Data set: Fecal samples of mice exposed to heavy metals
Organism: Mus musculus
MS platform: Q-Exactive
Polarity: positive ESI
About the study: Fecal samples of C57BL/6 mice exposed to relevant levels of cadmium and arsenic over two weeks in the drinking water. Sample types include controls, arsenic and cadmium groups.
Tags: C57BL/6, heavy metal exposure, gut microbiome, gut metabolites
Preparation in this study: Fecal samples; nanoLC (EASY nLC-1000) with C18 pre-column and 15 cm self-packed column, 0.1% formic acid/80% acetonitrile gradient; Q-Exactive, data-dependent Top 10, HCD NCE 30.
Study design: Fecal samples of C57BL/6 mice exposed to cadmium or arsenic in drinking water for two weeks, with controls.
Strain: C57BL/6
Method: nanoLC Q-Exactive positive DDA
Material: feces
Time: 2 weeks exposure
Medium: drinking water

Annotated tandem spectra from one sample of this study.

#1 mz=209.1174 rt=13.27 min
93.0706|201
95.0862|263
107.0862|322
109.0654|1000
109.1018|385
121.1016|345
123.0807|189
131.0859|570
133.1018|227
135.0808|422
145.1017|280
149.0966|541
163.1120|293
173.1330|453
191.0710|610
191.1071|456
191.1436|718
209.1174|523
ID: The ion is C12H17O3+. Confidence 1.00.

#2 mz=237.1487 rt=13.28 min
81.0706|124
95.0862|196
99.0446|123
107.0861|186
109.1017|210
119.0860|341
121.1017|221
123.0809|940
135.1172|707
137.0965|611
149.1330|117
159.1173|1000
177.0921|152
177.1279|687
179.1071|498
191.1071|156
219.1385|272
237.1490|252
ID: The ion is C14H21O3+. Confidence 1.00.

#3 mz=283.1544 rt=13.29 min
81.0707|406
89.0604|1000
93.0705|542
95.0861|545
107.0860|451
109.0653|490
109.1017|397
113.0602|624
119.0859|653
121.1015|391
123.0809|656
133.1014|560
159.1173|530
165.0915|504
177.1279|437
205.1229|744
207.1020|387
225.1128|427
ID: The ion is C15H23O5+. Confidence 1.00.

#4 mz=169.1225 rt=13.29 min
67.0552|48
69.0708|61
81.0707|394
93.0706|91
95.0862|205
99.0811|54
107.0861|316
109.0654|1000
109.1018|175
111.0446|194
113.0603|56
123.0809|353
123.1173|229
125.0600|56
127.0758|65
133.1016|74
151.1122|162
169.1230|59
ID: The ion is C10H17O2+. Confidence 1.00.

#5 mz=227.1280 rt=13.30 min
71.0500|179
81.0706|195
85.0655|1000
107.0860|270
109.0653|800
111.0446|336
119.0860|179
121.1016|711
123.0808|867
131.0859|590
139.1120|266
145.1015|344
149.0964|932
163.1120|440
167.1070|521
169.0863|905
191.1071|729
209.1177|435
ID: The ion is C12H19O4+. Confidence 1.00.

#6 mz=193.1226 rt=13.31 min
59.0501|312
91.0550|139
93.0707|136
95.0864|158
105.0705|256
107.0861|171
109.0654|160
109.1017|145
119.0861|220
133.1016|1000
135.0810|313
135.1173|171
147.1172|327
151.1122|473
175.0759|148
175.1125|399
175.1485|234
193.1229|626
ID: Fragments: 175.1125 C12H15O+, 151.1122 C10H15O+, 147.1172 C11H15+, 135.0810 C9H11O+, 133.1016 C10H13+, 59.0501 C3H7O+. The ion is C12H17O2+. Confidence 1.00.

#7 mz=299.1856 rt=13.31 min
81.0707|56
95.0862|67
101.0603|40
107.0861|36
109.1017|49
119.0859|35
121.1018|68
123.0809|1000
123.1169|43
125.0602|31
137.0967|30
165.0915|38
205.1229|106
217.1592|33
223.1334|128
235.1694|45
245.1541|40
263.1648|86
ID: The ion is C16H27O5+. Confidence 0.98.

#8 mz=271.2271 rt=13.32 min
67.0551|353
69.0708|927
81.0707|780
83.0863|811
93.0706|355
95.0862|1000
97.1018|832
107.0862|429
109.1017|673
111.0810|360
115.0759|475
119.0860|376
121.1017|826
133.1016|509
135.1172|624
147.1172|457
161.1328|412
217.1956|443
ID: Assigned ions: 121.1017 C9H13+, 97.1018 C7H13+, 95.0862 C7H11+, 83.0863 C6H11+, 81.0707 C6H9+, 69.0708 C5H9+. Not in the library, but it fragments like FA 18:2;O offset by -26.0157 = -C2H2. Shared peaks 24, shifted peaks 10. Ion C16H31O3+, neutral C16H30O3. Suggests C2H2 fewer. The link is tentative.

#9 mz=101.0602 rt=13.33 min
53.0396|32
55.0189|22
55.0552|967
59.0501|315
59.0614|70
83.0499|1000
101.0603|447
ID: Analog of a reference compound (Cc1cc(O)c(C)o1); mass difference -12.0000, -C. (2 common, 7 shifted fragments) Formula C5H8O2, [M+H]+. Treat the relationship as a lead only.

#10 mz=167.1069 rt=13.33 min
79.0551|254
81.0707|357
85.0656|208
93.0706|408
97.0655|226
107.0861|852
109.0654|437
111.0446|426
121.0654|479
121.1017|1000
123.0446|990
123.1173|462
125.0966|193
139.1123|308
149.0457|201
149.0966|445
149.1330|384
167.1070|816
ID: Peaks explained: 123.0446 C7H7O2+, 121.1017 C9H13+, 107.0861 C8H11+. The ion is C10H15O2+. Confidence 1.00.

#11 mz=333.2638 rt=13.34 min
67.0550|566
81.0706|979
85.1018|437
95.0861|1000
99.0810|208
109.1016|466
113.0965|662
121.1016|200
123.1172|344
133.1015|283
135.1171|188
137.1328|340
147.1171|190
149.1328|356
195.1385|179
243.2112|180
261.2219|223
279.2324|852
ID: Main product ions: 279.2324 C18H31O2+, 95.0861 C7H11+, 81.0706 C6H9+. C18H37O5+; most likely C18H36O5 as [M+H]+. No structure assigned. Class: Fatty Acyls. Confidence 0.97.
Chance of each structure for C18H36O5 [M+H]+: CCCCCC(O)C(O)CC(O)CCCCCCCCC(=O)O (in silico), p=0.05; 9,10,13-trihydroxystearic acid, CCCCCC(O)CCC(O)C(O)CCCCCCCC(=O)O, p=0.04; 9,12,13-trihydroxyoctadecanoic acid, CCCCCC(O)C(O)CCC(O)CCCCCCCC(=O)O (in silico), p=0.03; none of these, p=0.88

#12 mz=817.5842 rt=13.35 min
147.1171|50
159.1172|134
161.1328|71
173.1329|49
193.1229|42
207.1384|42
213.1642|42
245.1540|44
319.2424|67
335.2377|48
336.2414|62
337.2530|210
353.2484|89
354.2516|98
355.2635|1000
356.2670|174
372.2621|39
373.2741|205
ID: Main product ions: 355.2635 C24H35O2+, 337.2530 C24H33O+. The ion is C48H81O10+. Class: Steroids and steroid derivatives. Confidence 1.00.
Chance of each structure for C24H40O5 [2M+H]+: Muricholic acid, CC(CCC(=O)O)C1CCC2C3C(O)C(O)C4CC(O)CCC4(C)C3CCC12C, p=0.30; none of these, p=0.70
